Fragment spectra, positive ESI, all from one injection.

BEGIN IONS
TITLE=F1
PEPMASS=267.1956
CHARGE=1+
81.0703 8 C6H9+
93.0700 8 C7H9+
99.0806 16 C6H11O+
105.0701 7 C8H9+
107.0856 100 C8H11+
109.0653 12 C7H9O+
109.1013 27 C8H13+
117.0549 16 C5H9O3+
123.0805 9 C8H11O+
123.1168 10 C9H15+
133.1011 45 C10H13+
135.0800 6 C9H11O+
151.0763 6 C9H11O2+
151.1119 11 C10H15O+
164.1076 12
167.1067 8 C10H15O2+
173.0963 6
191.1067 5
231.1386 12
249.1098 7
249.1488 9
267.1959 50 C16H27O3+ (precursor)
END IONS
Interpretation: The ion is C16H27O3+. (p = 1.00). Eluted at 302 s.

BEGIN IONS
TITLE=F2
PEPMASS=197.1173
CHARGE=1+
91.0543 4 C7H7+
93.0700 12 C7H9+
95.0493 5 C6H7O+
95.0857 3 C7H11+
105.0700 7 C8H9+
107.0856 34 C8H11+
109.0650 2 C7H9O+
109.1013 4 C8H13+
119.0856 7 C9H11+
121.0649 5 C8H9O+
123.0807 3 C8H11O+
133.1013 32 C10H13+
135.1169 52 C10H15+
137.0600 2 C8H9O2+
137.0962 7 C9H13O+
139.0751 3
151.1120 6 C10H15O+
153.1384 2
161.0963 29 C11H13O+
179.1069 97 C11H15O2+
197.1173 100 C11H17O3+ (precursor)
END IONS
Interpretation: C11H16O3, seen as [M+H]+. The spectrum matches Loliolide, CC1(C)CC(O)CC2(C)OC(=O)C=C12 (MSI level 2). Class: Organoheterocyclic compounds / Benzofurans. Eluted at 303 s.

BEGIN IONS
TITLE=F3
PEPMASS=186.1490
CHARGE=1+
79.0545 5 C6H7+
81.0701 100 C6H9+
83.0857 5 C6H11+
85.0650 34 C5H9O+
91.0544 11 C7H7+
93.0701 3
95.0857 4 C7H11+
97.1013 2
105.0701 5 C8H9+
107.0857 11 C8H11+
109.0649 2
109.1014 14 C8H13+
121.1013 2
122.1050 3
123.1170 33 C9H15+
133.1013 40 C10H13+
151.1120 25 C10H15O+
169.1225 18 C10H17O2+
186.1491 8 C10H20NO2+ (precursor)
END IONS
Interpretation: The ion is C10H20NO2+. (p = 1.00). Eluted at 325 s.

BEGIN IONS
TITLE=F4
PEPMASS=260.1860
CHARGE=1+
81.0702 7 C6H9+
85.0649 7 C5H9O+
88.0757 6
99.0442 7 C5H7O2+
106.0864 10
107.0856 10 C8H11+
109.0651 7 C7H9O+
109.1013 65 C8H13+
125.0598 18 C7H9O2+
127.0756 7 C7H11O2+
127.1119 11 C8H15O+
147.1169 16 C11H15+
149.0963 14 C10H13O+
161.1328 7 C12H17+
165.1279 16 C11H17O+
167.0704 11
186.1492 13 C10H20NO2+
189.1276 18 C13H17O+
200.1651 6 C11H22NO2+
207.1381 41 C13H19O2+
225.1489 100 C13H21O3+
228.1703 9
END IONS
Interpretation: The ion is C13H26NO4+. (p = 1.00). Eluted at 328 s.

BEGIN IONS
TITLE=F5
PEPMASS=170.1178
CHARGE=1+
79.0545 41 C6H7+
81.0701 13 C6H9+
82.0654 3
83.0493 3
83.0857 54 C6H11+
86.0602 12 C4H8NO+
91.0544 3
93.0700 22 C7H9+
97.1013 100 C7H13+
100.0758 6 C5H10NO+
100.1121 13 C6H14N+
107.0856 94 C8H11+
109.1013 10 C8H13+
111.0805 5 C7H11O+
117.0699 5 C9H9+
124.1122 50 C8H14N+
125.0962 94 C8H13O+
135.0805 46 C9H11O+
142.1228 32 C8H16NO+
152.1066 15 C9H14NO+
153.0912 20 C9H13O2+
170.1177 68 C9H16NO2+ (precursor)
END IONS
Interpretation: The ion is C9H16NO2+. May be an in-source fragment. (p = 1.00). Eluted at 340 s.

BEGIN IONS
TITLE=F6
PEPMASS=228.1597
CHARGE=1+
81.0699 13 C6H9+
91.0542 12 C7H7+
95.0493 12 C6H7O+
100.1121 58
101.1155 50
105.0700 15 C8H9+
107.0855 15 C8H11+
119.0856 17 C9H11+
123.1169 25 C9H15+
133.1014 20 C10H13+
135.0804 11 C9H11O+
147.1170 100 C11H15+
157.1015 14 C12H13+
163.9404 16
165.1279 45 C11H17O+
168.1101 16
175.1122 22 C12H15O+
193.1226 43 C12H17O2+
210.1491 36 C12H20NO2+
210.1685 32
211.1331 32 C12H19O3+
228.1597 29 C12H22NO3+ (precursor)
END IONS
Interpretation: The ion is C12H22NO3+. (p = 1.00). Eluted at 338 s.

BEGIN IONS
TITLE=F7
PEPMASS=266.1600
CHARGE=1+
75.9524 3
83.0493 10 C5H7O+
85.0650 4 C5H9O+
97.0649 6 C6H9O+
101.0599 17 C5H9O2+
111.0442 70 C6H7O2+
113.0597 5 C6H9O2+
115.0756 50 C6H11O2+
119.0495 4
129.0547 24 C6H9O3+
138.1790 4
143.0706 59 C7H11O3+
152.9526 4
155.0700 28 C8H11O3+
161.0813 56 C7H13O4+
173.0812 32 C8H13O4+
187.0968 47 C9H15O4+
199.0967 3
217.1072 100 C10H17O5+
248.1649 22
249.1338 14 C11H21O6+
END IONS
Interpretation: Likely formula C11H20O6 ([M+NH4]+, ion C11H24NO6+). (p = 1.00). Eluted at 296 s.
Ranked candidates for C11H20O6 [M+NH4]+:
6-O-[2-(2-hydroxyethoxy)ethyl] 1-O-methyl hexanedioate, COC(=O)CCCCC(=O)OCCOCCO (in silico), p=15%
O=C(O)CCCCCC(=O)OCCOCCO (in silico), p=3%
not listed, p=82%

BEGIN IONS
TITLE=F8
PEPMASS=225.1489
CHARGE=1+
93.0699 8 C7H9+
95.0857 6 C7H11+
97.0650 9 C6H9O+
99.0442 30 C5H7O2+
105.0700 5 C8H9+
107.0857 10 C8H11+
109.0648 10 C7H9O+
119.0857 7 C9H11+
121.1012 8 C9H13+
123.0804 7 C8H11O+
127.0751 5 C7H11O2+
137.0964 26 C9H13O+
147.1171 6 C11H15+
149.0966 19 C10H13O+
161.1327 5 C12H17+
165.0911 7 C10H13O2+
165.1280 10 C11H17O+
167.1071 11 C10H15O2+
189.1277 18 C13H17O+
207.1014 7
207.1382 100 C13H19O2+
225.1483 14 C13H21O3+ (precursor)
END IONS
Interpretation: Likely formula C13H20O3 ([M+H]+, ion C13H21O3+). (p = 0.90). Eluted at 317 s.

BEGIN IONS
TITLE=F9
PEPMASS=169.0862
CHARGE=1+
79.0545 13 C6H7+
81.0702 73 C6H9+
93.0700 14 C7H9+
95.0493 48 C6H7O+
95.0857 44 C7H11+
100.1121 14
107.0857 21 C8H11+
109.0650 100 C7H9O+
109.1015 14
111.0443 41 C6H7O2+
111.0806 10 C7H11O+
118.0351 17
123.0807 36 C8H11O+
123.1168 17
124.1121 19
125.1076 41
128.0195 23
140.1309 13
146.0300 34
151.0757 19 C9H11O2+
151.1118 15
169.0882 15
END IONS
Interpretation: The ion is C9H13O3+. (p = 1.00). Eluted at 318 s.
Ranked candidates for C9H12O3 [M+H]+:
3-methyl-2-(3-oxobutyl)-2H-furan-5-one, CC(=O)CCC1OC(=O)C=C1C, p=9%
Epoxyoxophorone, CC1(C)CC(=O)C2OC2(C)C1=O, p=4%
2-(3-oxobutyl)cyclopentane-1,3-dione, CC(=O)CCC1C(=O)CCC1=O, p=3%
CC(=O)CCC1=C(C)COC1=O (in silico), p=3%
not listed, p=81%

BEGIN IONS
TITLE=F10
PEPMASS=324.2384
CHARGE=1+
75.0444 2
87.0806 2
97.0649 20 C6H9O+
115.0755 100 C6H11O2+
117.0911 20 C6H13O2+
173.1176 5 C9H17O3+
175.1328 5 C9H19O3+
191.1283 2
289.2006 4
307.2121 2
END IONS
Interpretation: Likely formula C15H30O6 ([M+NH4]+, ion C15H34NO6+). (p = 0.99). Eluted at 334 s.

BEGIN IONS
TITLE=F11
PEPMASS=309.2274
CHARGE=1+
80.9483 6
81.0703 3
98.0085 2
99.0805 8 C6H11O+
101.0962 8 C6H13O+
107.0861 3
115.0752 6 C6H11O2+
117.0911 100 C6H13O2+
119.0843 2
175.1326 19 C9H19O3+
211.1474 3
213.7893 4
231.1342 4
233.1751 4 C12H25O4+
249.1122 6
278.7789 3
291.1582 3
303.0437 2
309.2271 13 C15H33O6+ (precursor)
END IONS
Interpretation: Likely formula C15H32O6 ([M+H]+, ion C15H33O6+). Likely class: Organooxygen compounds. (p = 0.97). Eluted at 340 s.
Ranked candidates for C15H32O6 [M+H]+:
PPG (5), CC(O)COC(C)COC(C)COC(C)COC(C)CO, p=20%
OCCCOCCCOCCCOCCCOCCCO, p=10%
CC(O)COCC(C)OC(C)COCC(C)OC(C)CO, p=8%
CC(O)COC(C)COCC(C)OCC(C)OCC(C)O, p=5%
CC(O)COCC(C)OCC(C)OCC(C)OCC(C)O (in silico), p=3%
not listed, p=54%

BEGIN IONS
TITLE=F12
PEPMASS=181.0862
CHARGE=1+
93.0699 3
99.0442 100 C5H7O2+
107.0857 4
121.0648 3
121.1013 7
123.0806 16 C8H11O+
135.0805 5 C9H11O+
139.0757 3
145.1013 2
163.0758 4
163.1120 3
167.0705 5 C9H11O3+
181.0848 15 C10H13O3+ (precursor)
END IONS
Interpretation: The ion is C10H13O3+. (p = 1.00). Eluted at 328 s.

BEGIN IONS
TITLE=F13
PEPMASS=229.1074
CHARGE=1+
79.0544 4 C6H7+
81.0702 19 C6H9+
109.0650 100 C7H9O+
109.1013 2
111.0442 9 C6H7O2+
123.0806 20 C8H11O+
127.0755 4
141.0912 6 C8H13O2+
169.0861 48 C9H13O3+
END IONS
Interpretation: Likely formula C11H16O5 ([M+H]+, ion C11H17O5+). (p = 0.95). Eluted at 323 s.

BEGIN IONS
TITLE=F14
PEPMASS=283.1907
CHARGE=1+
93.0701 7 C7H9+
99.0443 11 C5H7O2+
111.0806 6 C7H11O+
121.1014 10 C9H13+
145.1015 9 C11H13+
147.1170 6 C11H15+
149.0963 8 C10H13O+
159.1171 6
163.1120 7 C11H15O+
171.1171 17 C13H15+
173.0964 14
177.1641 7 C13H21+
187.1485 10 C14H19+
189.1277 38 C13H17O+
201.1640 9 C15H21+
205.1590 27 C14H21O+
211.1483 11 C16H19+
219.1747 20 C15H23O+
229.1591 30 C16H21O+
247.1696 22 C16H23O2+
265.1802 91 C16H25O3+
283.1908 100 C16H27O4+ (precursor)
END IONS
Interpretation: Likely formula C16H26O4 ([M+H]+, ion C16H27O4+). (p = 0.98). Eluted at 314 s.

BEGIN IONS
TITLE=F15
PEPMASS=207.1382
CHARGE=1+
80.9482 3
83.0857 5 C6H11+
85.0652 2
89.0599 100
95.0493 3
101.0962 10 C6H13O+
107.0704 3
107.0858 6 C8H11+
109.0649 4
119.0859 2
133.0861 14
145.1228 3
147.1171 7 C11H15+
149.0963 10 C10H13O+
151.0967 9
161.0965 3
165.1278 5 C11H17O+
189.1278 6 C13H17O+
207.1384 12 C13H19O2+ (precursor)
END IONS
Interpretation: The ion is C13H19O2+. (p = 1.00). Eluted at 327 s.

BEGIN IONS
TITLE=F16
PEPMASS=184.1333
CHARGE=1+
79.0545 17 C6H7+
81.0702 24 C6H9+
83.0494 8 C5H7O+
86.0602 10
93.0700 40 C7H9+
95.0857 16 C7H11+
97.0650 17 C6H9O+
97.1013 27 C7H13+
100.0758 12
107.0857 15 C8H11+
111.1170 12 C8H15+
114.0916 5
114.1278 6
121.1013 100 C9H13+
131.0858 9 C10H11+
138.1279 58 C9H16N+
139.1119 57 C9H15O+
149.0962 18 C10H13O+
156.1385 23 C9H18NO+
166.1227 16 C10H16NO+
167.1066 5 C10H15O2+
184.1335 86 C10H18NO2+ (precursor)
END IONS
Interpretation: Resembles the [M+H-H2O]+ spectrum of Sebacic acid (O=C(O)CCCCCCCCC(=O)O, m/z 185.1172); the precursor differs by +HN -O. Ion formula C10H18NO2+. The scaffold is a hypothesis. Eluted at 303 s.

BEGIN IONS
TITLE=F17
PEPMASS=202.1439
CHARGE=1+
79.0545 7 C6H7+
81.0701 3
83.0857 10 C6H11+
93.0700 5 C7H9+
97.1013 33 C7H13+
107.0856 30 C8H11+
109.1013 2
124.1122 10 C8H14N+
125.0961 48 C8H13O+
135.0804 25 C9H11O+
142.1227 14 C8H16NO+
152.1071 13 C9H14NO+
153.0911 21 C9H13O2+
157.1225 2
170.1177 100 C9H16NO2+
171.1016 4
END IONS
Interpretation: The ion is C10H20NO3+. (p = 1.00). Eluted at 340 s.

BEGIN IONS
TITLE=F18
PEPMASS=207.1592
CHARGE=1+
80.9482 19
89.0600 5 C4H9O2+
97.0645 3
99.0804 4
117.0909 10 C6H13O2+
119.0854 3
131.1068 100 C7H15O2+
133.1007 3
147.1170 4
149.0966 6
165.0916 5
189.0548 5
189.0912 3
189.1277 3
207.1584 5 C10H23O4+ (precursor)
END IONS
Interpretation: Likely formula C10H22O4 ([M+H]+, ion C10H23O4+). Likely class: Organooxygen compounds. (p = 0.97). Eluted at 291 s.
Ranked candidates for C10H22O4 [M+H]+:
COCC(C)OCC(C)OCC(C)O, p=16%
3-[3-(3-methoxypropoxy)propoxy]propan-1-ol, COCCCOCCCOCCCO, p=4%
not listed, p=80%

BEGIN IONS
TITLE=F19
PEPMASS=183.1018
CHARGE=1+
89.0599 16 C4H9O2+
91.0543 12 C7H7+
93.0700 42 C7H9+
95.0492 27 C6H7O+
95.0857 2
97.0649 4
98.9843 15
103.0543 9 C8H7+
107.0857 2
113.9638 13
121.0649 100 C8H9O+
123.0805 3
127.0156 6
131.9743 4
141.9588 3
155.0471 2
159.9694 2
165.0911 3
END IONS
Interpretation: The ion is C10H15O3+. (p = 1.00). Eluted at 337 s.

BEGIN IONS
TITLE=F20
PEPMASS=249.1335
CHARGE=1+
83.0494 18 C5H7O+
95.0856 16 C7H11+
97.0650 12 C6H9O+
101.0600 3
111.0442 100 C6H7O2+
113.0599 3
115.0755 73 C6H11O2+
123.0805 13 C8H11O+
129.0547 47 C6H9O3+
140.1070 12
141.0909 4
143.0704 54 C7H11O3+
155.0704 46 C8H11O3+
161.0810 52 C7H13O4+
172.1334 49
173.0811 35 C8H13O4+
185.1650 11
187.0966 50 C9H15O4+
189.0580 4
199.0966 6 C10H15O4+
217.0530 16
217.1073 58 C10H17O5+
END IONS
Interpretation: Likely formula C11H20O6 ([M+H]+, ion C11H21O6+). (p = 0.98). Eluted at 294 s.
Ranked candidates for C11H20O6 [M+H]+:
6-O-[2-(2-hydroxyethoxy)ethyl] 1-O-methyl hexanedioate, COC(=O)CCCCC(=O)OCCOCCO (in silico), p=13%
O=C(O)CCCCCC(=O)OCCOCCO (in silico), p=4%
not listed, p=83%

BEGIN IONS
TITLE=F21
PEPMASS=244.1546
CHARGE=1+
81.0700 3
101.0597 3
109.0648 3
121.1012 3
123.0805 22 C8H11O+
149.0959 3
151.0757 2
163.1118 3
165.0905 3
167.1071 5 C10H15O2+
169.0861 100 C9H13O3+
181.1227 2
183.1017 13 C10H15O3+
191.1071 8 C12H15O2+
209.1176 7 C12H17O3+
227.1277 7 C12H19O4+
END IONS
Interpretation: The ion is C12H22NO4+. (p = 1.00). Eluted at 322 s.

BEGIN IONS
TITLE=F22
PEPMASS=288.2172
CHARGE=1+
88.0760 7
95.0858 8 C7H11+
99.0440 6 C5H7O2+
106.0866 11
109.0650 7 C7H9O+
109.1016 33 C8H13+
111.0810 6 C7H11O+
147.1169 11 C11H15+
149.0965 11 C10H13O+
165.0917 9
165.1279 12
175.1124 7 C12H15O+
189.1278 14 C13H17O+
191.1074 8
207.1383 39 C13H19O2+
225.1489 100 C13H21O3+
235.1334 10
253.1082 6
253.1440 13
270.2083 6
271.1183 10
288.2183 14 C15H30NO4+ (precursor)
END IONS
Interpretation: The ion is C15H30NO4+. (p = 0.91). Eluted at 327 s.

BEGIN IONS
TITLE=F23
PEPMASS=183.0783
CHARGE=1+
97.0762 2
98.9843 100 H4O4P+
113.9638 4
127.0156 42 C2H8O4P+
155.0469 16 C4H12O4P+
183.0784 3 C6H16O4P+ (precursor)
END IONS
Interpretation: C6H15O4P, seen as [M+H]+; assigned to Triethyl phosphate, CCOP(=O)(OCC)OCC. Likely class: Organic phosphoric acids and derivatives. (p = 0.98). Eluted at 329 s.
Ranked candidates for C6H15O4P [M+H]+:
Triethyl phosphate, CCOP(=O)(OCC)OCC, p=98%
not listed, p=2%

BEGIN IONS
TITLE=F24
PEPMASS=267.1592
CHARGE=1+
93.0701 5 C7H9+
99.0444 5 C5H7O2+
101.0599 13 C5H9O2+
107.0855 5 C8H11+
109.1015 6 C8H13+
121.1014 11 C9H13+
123.0807 7 C8H11O+
125.0598 8 C7H9O2+
139.1118 5 C9H15O+
145.1013 5 C11H13+
149.0963 11 C10H13O+
163.1121 8 C11H15O+
167.1069 14 C10H15O2+
171.1175 5 C13H15+
189.1276 9 C13H17O+
191.1071 16 C12H15O2+
197.1174 9 C11H17O3+
207.1391 6 C13H19O2+
209.1175 100 C12H17O3+
231.1384 13 C15H19O2+
249.1490 27 C15H21O3+
267.1591 56 C15H23O4+ (precursor)
END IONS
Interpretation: The ion is C15H23O4+. (p = 1.00). Eluted at 320 s.

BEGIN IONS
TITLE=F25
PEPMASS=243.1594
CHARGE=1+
81.0701 5 C6H9+
85.0649 7 C5H9O+
95.0492 6 C6H7O+
95.0854 6 C7H11+
99.0438 8 C5H7O2+
105.0700 6 C8H9+
107.0857 16 C8H11+
109.0649 6 C7H9O+
109.1014 100 C8H13+
119.0861 8 C9H11+
121.1015 11 C9H13+
123.0805 5 C8H11O+
127.1119 13 C8H15O+
147.1169 30 C11H15+
149.0964 21 C10H13O+
161.1328 9 C12H17+
165.1277 22 C11H17O+
171.1171 5 C13H15+
189.1275 21 C13H17O+
207.1379 32 C13H19O2+
225.1487 38 C13H21O3+
243.1572 5 C13H23O4+ (precursor)
END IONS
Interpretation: Likely formula C13H22O4 ([M+H]+, ion C13H23O4+). (p = 0.95). Eluted at 329 s.

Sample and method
Source given for the study: environmental samples
Instrument: Q Exactive
Setting: coral reef
Material: reef water dissolved organic matter
Data set: Moorea2021 Diel PearlJam Recharge
